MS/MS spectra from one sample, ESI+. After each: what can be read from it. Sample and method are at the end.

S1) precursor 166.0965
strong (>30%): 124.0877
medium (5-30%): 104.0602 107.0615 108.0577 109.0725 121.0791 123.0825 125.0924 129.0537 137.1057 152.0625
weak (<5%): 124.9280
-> Ion C8H12N3O+, likely [M+H]+ of C8H11N3O; structure open. (p = 0.91). Elutes at 8.9 min.
Possible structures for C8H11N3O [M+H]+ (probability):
5% N-(4,6-dimethylpyrimidin-2-yl)acetamide, CC(=O)Nc1nc(C)cc(C)n1
5% N-(2,5-dimethylpyrimidin-4-yl)acetamide, CC(=O)Nc1nc(C)ncc1C (in silico)
90% something else
Peak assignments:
m/z 124.0877 C6H10N3+ (loss of C2H2O)

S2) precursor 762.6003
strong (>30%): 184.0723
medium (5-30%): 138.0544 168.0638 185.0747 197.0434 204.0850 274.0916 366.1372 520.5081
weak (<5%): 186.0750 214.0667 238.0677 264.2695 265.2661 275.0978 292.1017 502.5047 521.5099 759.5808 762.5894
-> Composition C42H85NO8P+; not identified further. (p = 0.98). Elutes at 9.3 min.
Peak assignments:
m/z 138.0544 C7H8NO2+
m/z 184.0723 C9H12O4+•
m/z 264.2695 C18H34N+
m/z 520.5081 C34H66NO2+

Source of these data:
Species: Homo sapiens
Instrument: maXis
Study design: Sputum samples from a single cystic fibrosis patient were collected under a rapid response clinic during acute exacerbation events. The metabolomes of sputum at different collection times are profiled to track changes in the lung microbial and host metabolites.
Preparation in this study: Sputum metabolites extracted with ethyl acetate and methanol; LC-MS/MS on a maXis qTOF; molecular networking in GNPS.
Clinical group: cystic fibrosis
Material: sputum
Title: Rapid Response CF94
Keywords: Cystic Fibrosis
